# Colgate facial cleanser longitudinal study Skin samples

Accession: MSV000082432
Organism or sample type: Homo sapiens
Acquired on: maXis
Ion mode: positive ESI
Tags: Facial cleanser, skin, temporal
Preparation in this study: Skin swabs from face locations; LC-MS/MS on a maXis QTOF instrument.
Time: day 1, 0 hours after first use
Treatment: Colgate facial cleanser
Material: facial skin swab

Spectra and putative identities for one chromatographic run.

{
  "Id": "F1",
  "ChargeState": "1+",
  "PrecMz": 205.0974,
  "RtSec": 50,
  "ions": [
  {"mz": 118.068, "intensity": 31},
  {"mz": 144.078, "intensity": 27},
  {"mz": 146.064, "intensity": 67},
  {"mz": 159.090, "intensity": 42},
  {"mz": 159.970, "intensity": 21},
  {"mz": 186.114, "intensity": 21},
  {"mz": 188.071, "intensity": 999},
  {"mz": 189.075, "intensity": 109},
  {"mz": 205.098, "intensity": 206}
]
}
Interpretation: Level 2: Tryptophan | C11H12N2O2 | [M+H]+ | NC(Cc1c[nH]c2ccccc12)C(=O)O.
Peak formulas, by exact mass: 205.098: C11H13N2O2+ precursor; 188.071: C11H10NO2+

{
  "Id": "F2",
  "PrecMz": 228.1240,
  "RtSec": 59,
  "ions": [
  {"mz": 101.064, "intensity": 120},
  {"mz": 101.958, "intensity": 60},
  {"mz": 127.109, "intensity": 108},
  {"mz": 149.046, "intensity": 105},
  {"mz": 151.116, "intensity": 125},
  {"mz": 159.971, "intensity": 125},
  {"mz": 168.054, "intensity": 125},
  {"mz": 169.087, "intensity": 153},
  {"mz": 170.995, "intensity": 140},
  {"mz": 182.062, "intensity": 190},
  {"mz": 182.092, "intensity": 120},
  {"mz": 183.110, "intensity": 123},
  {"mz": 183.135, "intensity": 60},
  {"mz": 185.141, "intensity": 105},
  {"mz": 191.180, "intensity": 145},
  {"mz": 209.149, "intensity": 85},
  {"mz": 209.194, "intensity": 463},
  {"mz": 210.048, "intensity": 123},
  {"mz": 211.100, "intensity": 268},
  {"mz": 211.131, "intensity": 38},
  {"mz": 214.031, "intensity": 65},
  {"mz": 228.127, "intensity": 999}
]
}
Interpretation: No annotation.

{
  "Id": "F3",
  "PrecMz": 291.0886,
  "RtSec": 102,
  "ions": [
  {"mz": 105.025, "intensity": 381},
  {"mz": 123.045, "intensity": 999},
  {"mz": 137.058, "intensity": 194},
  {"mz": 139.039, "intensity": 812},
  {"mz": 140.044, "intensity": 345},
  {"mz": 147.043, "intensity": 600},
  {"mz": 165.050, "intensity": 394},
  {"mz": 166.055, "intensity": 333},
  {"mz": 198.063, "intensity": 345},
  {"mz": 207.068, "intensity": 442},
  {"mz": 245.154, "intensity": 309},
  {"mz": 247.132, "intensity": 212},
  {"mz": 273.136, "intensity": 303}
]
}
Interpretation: Unassigned.

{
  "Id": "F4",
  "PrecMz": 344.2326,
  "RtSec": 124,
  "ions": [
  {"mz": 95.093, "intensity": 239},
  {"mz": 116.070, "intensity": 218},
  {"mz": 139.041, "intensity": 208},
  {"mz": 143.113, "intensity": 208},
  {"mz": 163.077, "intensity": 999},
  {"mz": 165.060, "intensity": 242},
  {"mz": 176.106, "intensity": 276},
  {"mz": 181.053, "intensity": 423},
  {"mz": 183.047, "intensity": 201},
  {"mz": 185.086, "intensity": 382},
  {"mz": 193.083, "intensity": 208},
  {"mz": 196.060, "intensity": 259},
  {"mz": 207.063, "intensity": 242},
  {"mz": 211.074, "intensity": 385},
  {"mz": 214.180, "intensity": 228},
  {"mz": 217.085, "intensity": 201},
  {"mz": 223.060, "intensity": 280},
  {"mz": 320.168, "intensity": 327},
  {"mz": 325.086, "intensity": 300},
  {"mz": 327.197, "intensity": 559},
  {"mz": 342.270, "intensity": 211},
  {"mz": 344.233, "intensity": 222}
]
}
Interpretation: No annotation.

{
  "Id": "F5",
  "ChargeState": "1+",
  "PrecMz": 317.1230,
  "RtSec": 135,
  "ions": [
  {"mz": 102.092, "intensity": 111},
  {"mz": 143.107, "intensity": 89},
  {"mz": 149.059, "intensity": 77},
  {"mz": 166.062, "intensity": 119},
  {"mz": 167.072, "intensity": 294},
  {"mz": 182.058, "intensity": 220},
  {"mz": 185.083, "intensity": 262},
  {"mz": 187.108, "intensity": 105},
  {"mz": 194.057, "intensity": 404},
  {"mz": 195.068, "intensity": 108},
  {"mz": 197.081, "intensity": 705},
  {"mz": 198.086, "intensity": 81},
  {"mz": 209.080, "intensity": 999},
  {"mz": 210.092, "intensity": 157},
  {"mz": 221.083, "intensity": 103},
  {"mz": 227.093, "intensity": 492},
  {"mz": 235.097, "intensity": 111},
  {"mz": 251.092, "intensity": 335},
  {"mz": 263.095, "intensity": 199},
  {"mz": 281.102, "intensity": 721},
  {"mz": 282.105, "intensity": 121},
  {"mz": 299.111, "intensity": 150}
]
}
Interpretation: The ion is C14H21O8+. May be an in-source fragment.
Peak formulas, by exact mass: 299.111: C14H19O7+; 281.102: C14H17O6+; 251.092: C13H15O5+; 235.097: C13H15O4+; 227.093: C11H15O5+; 209.080: C11H13O4+; 197.081: C10H13O4+; 149.059: C9H9O2+; 143.107: C8H15O2+

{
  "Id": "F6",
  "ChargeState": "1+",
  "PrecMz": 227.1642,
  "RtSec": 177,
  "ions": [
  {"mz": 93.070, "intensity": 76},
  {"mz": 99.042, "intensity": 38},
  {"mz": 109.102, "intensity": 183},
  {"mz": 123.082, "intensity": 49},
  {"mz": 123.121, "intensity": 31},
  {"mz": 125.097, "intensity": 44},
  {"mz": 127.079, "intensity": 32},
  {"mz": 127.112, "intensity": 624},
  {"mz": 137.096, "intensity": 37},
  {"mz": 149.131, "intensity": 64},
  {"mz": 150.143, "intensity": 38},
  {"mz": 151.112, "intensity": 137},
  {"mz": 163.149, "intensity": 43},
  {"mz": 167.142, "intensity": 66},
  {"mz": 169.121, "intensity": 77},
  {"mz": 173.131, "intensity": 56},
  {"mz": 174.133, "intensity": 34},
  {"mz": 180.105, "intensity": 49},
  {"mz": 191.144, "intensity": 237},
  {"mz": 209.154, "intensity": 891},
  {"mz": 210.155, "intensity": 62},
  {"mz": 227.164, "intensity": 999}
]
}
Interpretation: The ion is C13H23O3+.
Peak formulas, by exact mass: 227.164: C13H23O3+ precursor; 209.154: C13H21O2+; 191.144: C13H19O+; 173.131: C13H17+; 167.142: C11H19O+; 163.149: C12H19+; 151.112: C10H15O+; 149.131: C11H17+; 137.096: C9H13O+; 127.112: C8H15O+; 125.097: C8H13O+; 109.102: C8H13+; 93.070: C7H9+

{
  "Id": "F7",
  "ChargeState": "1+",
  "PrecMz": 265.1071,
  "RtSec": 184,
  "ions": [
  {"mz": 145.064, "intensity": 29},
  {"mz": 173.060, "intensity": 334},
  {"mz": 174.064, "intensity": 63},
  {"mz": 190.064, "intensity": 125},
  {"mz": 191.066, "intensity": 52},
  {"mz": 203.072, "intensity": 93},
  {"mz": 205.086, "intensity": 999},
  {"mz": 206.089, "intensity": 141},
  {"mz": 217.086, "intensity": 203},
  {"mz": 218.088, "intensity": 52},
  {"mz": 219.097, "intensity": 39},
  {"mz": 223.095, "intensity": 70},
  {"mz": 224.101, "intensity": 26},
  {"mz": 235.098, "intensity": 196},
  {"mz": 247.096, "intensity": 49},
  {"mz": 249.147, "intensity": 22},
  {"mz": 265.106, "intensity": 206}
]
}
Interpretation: The ion is C14H17O5+.
Peak formulas, by exact mass: 265.106: C14H17O5+ precursor; 247.096: C14H15O4+; 235.098: C13H15O4+; 223.095: C12H15O4+; 217.086: C13H13O3+; 205.086: C12H13O3+; 173.060: C11H9O2+

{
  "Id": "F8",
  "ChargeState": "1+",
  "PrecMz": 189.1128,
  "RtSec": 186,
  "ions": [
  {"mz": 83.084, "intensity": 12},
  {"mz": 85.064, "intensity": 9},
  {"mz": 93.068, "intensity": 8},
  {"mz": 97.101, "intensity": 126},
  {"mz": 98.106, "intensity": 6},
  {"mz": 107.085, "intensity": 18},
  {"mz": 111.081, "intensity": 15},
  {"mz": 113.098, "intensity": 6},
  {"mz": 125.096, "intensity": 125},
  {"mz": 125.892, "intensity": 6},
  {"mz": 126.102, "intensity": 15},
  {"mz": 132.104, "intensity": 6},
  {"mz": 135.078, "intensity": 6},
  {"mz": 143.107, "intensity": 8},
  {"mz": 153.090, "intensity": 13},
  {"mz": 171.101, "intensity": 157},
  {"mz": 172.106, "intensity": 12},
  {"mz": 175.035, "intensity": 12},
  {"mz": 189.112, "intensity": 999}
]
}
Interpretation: Putatively Azelaic acid (C9H16O4, [M+H]+): O=C(O)CCCCCCCC(=O)O In shorthand, FA 9:1;O2.
Peak formulas, by exact mass: 189.112: C9H17O4+ precursor; 171.101: C9H15O3+; 153.090: C9H13O2+; 143.107: C8H15O2+; 125.096: C8H13O+; 107.085: C8H11+; 97.101: C7H13+; 83.084: C6H11+

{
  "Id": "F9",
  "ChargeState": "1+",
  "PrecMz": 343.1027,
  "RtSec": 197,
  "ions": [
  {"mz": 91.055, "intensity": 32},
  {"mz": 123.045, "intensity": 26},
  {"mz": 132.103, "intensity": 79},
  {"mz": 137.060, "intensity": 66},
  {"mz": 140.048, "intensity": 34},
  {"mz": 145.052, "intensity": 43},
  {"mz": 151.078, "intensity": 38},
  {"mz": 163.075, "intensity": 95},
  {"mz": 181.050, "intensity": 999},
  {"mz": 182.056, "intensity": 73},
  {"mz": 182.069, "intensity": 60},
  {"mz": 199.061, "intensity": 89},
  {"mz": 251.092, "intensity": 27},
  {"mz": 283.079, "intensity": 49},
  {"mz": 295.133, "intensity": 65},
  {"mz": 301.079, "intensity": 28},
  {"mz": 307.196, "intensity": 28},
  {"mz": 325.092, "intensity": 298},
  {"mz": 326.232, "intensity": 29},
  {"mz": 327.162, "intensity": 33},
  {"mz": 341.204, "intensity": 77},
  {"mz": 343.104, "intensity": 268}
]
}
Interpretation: The ion is C15H19O9+.
Peak formulas, by exact mass: 343.104: C15H19O9+ precursor; 325.092: C15H17O8+; 283.079: C13H15O7+; 199.061: C9H11O5+; 181.050: C9H9O4+; 163.075: C10H11O2+; 137.060: C8H9O2+

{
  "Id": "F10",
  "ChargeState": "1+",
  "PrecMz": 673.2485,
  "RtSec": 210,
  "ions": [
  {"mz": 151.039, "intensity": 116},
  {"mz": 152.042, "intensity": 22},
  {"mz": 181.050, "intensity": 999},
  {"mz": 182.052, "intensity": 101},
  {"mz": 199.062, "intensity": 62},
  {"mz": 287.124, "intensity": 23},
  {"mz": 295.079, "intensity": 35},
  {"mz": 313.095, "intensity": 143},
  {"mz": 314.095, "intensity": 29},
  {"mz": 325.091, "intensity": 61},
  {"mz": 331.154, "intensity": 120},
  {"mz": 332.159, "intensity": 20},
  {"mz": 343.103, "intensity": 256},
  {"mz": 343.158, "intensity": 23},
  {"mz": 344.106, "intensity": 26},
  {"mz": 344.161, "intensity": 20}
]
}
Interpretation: The ion is C34H41O14+. Likely class: Tannins.
Peak formulas, by exact mass: 343.103: C15H19O9+; 331.154: C19H23O5+; 325.091: C15H17O8+; 181.050: C9H9O4+; 151.039: C8H7O3+

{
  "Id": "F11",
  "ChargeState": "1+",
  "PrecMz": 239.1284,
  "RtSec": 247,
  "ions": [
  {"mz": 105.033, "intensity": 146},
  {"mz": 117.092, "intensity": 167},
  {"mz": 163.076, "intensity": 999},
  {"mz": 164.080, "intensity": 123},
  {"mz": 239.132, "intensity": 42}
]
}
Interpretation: Ion C13H19O4+, likely [M+H]+ of C13H18O4; structure open. Likely class: Benzene and substituted derivatives.
Peak formulas, by exact mass: 163.076: C10H11O2+; 117.092: C6H13O2+; 105.033: C7H5O+
Chance of each structure for C13H18O4 [M+H]+: 1-(2-hydroxypropoxy)propan-2-yl benzoate, CC(O)COCC(C)OC(=O)c1ccccc1 0.30; 3-(3-hydroxypropoxy)propyl benzoate, O=C(OCCCOCCCO)c1ccccc1 0.12; 2-(2-hydroxypropoxy)propyl benzoate, CC(O)COC(C)COC(=O)c1ccccc1 0.06; 1-(1-hydroxypropan-2-yloxy)propan-2-yl benzoate, CC(CO)OCC(C)OC(=O)c1ccccc1 0.06; 2-(1-hydroxypropan-2-yloxy)propyl benzoate, CC(CO)OC(C)COC(=O)c1ccccc1 0.03; other 0.43

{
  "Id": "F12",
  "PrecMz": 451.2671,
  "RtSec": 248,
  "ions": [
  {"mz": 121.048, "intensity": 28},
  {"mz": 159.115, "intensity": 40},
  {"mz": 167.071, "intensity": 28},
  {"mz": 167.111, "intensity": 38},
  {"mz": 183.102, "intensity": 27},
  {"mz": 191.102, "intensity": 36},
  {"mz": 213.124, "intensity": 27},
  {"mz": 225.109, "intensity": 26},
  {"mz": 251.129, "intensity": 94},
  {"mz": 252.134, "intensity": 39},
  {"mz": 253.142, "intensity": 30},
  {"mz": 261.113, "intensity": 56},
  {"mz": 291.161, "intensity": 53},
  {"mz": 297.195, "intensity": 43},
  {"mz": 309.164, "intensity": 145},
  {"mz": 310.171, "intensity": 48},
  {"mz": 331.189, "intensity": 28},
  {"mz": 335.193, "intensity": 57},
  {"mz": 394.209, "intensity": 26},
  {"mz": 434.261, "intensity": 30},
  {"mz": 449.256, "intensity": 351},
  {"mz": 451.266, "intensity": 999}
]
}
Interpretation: No confident match or formula.

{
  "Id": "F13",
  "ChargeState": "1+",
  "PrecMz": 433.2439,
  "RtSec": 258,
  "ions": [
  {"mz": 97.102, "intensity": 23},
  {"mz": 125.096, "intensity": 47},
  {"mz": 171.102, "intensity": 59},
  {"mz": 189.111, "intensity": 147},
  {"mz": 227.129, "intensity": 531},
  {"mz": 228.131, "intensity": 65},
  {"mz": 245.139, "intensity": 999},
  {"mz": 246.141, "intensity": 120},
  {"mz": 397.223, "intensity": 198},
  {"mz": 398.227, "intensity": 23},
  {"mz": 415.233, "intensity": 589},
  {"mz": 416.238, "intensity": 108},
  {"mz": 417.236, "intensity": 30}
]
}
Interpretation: Tentative composition C21H37O9+.
Peak formulas, by exact mass: 415.233: C21H35O8+; 397.223: C21H33O7+; 245.139: C12H21O5+; 227.129: C12H19O4+; 189.111: C9H17O4+; 171.102: C9H15O3+; 125.096: C8H13O+

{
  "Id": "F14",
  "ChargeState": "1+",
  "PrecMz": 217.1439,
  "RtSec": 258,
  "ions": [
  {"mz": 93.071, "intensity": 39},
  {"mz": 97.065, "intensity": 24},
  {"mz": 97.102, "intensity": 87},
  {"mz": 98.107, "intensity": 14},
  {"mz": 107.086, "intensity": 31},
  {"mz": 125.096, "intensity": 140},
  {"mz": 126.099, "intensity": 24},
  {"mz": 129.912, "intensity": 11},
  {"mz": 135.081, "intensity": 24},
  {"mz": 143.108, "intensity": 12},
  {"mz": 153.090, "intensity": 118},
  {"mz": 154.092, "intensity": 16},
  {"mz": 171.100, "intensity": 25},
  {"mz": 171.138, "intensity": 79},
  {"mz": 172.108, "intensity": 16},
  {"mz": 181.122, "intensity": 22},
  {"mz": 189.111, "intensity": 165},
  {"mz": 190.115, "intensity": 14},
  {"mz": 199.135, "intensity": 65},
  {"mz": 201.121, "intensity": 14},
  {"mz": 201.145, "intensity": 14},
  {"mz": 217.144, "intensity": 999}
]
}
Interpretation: The ion is C11H21O4+.
Peak formulas, by exact mass: 217.144: C11H21O4+ precursor; 189.111: C9H17O4+; 181.122: C11H17O2+; 171.138: C10H19O2+; 171.100: C9H15O3+; 153.090: C9H13O2+; 143.108: C8H15O2+; 135.081: C9H11O+; 125.096: C8H13O+; 107.086: C8H11+; 97.102: C7H13+; 97.065: C6H9O+; 93.071: C7H9+

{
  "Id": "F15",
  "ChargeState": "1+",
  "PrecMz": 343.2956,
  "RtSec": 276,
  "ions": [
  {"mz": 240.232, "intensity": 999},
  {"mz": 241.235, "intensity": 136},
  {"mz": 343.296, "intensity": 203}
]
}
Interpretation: The ion is C19H39N2O3+.
Peak formulas, by exact mass: 343.296: C19H39N2O3+ precursor; 240.232: C15H30NO+

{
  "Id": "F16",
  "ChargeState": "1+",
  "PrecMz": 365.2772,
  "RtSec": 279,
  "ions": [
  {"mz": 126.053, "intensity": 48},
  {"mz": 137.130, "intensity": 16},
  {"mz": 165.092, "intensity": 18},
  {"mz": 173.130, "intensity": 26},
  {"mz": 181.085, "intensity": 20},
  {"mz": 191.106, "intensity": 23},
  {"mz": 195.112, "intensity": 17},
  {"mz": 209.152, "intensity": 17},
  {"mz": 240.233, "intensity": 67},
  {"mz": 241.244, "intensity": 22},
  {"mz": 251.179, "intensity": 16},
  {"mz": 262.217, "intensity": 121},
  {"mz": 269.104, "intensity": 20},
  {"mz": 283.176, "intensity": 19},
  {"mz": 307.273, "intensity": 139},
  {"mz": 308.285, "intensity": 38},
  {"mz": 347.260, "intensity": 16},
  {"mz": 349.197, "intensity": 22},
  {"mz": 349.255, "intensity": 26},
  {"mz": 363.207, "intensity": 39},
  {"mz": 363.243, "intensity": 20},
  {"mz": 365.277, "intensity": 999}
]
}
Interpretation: [M+Na]+ of C19H38N2O3: Lauramidopropyl betaine, CCCCCCCCCCCC(=O)NCCC[N+](C)(C)CC(=O)[O-], or an isomer much like it.
Peak formulas, by exact mass: 365.277: C19H38N2NaO3+ precursor; 262.217: C17H28NO+; 240.233: C15H30NO+; 191.106: C12H15O2+; 181.085: C10H13O3+; 165.092: C10H13O2+; 126.053: C4H9NNaO2+
Chance of each structure for C19H38N2O3 [M+Na]+: Lauramidopropyl betaine, CCCCCCCCCCCC(=O)NCCC[N+](C)(C)CC(=O)[O-] 1.00; other 0.00

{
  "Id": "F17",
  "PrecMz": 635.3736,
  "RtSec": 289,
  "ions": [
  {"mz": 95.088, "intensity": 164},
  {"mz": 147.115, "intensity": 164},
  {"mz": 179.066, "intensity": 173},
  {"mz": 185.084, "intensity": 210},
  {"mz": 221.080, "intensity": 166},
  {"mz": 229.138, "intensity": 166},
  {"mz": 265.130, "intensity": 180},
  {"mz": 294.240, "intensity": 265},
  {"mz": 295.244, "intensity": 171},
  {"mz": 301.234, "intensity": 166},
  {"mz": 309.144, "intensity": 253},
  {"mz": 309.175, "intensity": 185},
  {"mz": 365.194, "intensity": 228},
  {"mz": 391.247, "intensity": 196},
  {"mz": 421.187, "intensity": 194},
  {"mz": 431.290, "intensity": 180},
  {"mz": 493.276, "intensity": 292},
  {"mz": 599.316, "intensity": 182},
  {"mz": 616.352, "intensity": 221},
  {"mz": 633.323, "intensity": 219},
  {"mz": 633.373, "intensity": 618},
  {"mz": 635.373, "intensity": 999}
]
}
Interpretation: Not annotated.

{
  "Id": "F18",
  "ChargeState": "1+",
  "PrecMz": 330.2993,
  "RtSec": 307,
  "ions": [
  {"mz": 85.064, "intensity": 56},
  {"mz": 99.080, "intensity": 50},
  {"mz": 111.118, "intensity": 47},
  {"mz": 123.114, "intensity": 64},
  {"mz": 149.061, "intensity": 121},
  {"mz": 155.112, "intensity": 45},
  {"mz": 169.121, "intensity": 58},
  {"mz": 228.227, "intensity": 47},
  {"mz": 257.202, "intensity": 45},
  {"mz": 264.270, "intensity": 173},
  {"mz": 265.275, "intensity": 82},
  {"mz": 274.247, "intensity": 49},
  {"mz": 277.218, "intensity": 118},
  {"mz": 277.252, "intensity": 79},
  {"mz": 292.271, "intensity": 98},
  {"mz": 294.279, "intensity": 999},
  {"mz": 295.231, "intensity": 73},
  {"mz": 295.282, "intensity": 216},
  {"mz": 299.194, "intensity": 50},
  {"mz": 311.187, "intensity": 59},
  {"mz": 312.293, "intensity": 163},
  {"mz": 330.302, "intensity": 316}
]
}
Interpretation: The ion is C19H40NO3+.
Peak formulas, by exact mass: 294.279: C19H36NO+; 277.252: C19H33O+; 264.270: C18H34N+; 169.121: C10H17O2+; 111.118: C8H15+; 99.080: C6H11O+; 85.064: C5H9O+

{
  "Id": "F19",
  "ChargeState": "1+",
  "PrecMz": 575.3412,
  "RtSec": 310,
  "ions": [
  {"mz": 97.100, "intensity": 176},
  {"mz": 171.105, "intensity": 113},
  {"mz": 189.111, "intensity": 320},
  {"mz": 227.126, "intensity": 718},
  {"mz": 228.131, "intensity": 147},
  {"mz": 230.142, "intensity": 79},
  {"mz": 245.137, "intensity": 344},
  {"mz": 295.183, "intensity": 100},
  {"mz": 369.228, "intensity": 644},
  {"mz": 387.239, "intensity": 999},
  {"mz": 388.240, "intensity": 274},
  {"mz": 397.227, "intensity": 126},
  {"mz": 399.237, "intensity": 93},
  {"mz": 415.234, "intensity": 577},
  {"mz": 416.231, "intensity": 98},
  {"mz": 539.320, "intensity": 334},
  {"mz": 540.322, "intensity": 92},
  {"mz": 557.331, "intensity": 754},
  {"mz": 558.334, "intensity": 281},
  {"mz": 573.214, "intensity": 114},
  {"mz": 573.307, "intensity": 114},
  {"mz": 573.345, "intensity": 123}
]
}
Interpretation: Ion C29H51O11+, likely [M+H]+ of C29H50O11; structure open.
Peak formulas, by exact mass: 557.331: C29H49O10+; 539.320: C29H47O9+; 415.234: C21H35O8+; 399.237: C21H35O7+; 387.239: C20H35O7+; 369.228: C20H33O6+; 245.137: C12H21O5+; 227.126: C12H19O4+; 189.111: C9H17O4+; 97.100: C7H13+

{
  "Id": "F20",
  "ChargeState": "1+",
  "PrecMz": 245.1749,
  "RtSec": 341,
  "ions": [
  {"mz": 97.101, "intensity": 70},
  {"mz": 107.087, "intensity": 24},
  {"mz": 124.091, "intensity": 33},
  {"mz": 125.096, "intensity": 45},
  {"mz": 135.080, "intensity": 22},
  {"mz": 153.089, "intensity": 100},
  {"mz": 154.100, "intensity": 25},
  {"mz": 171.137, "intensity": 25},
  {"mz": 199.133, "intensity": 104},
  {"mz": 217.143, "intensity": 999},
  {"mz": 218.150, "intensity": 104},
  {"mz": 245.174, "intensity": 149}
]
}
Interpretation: Formula C13H24O4, ion [M+H]+. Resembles Diethyl azelate (CCOC(=O)CCCCCCCC(=O)OCC) but not peak for peak; possibly an isomer.
Peak formulas, by exact mass: 245.174: C13H25O4+ precursor; 217.143: C11H21O4+; 199.133: C11H19O3+; 171.137: C10H19O2+; 125.096: C8H13O+; 107.087: C8H11+; 97.101: C7H13+
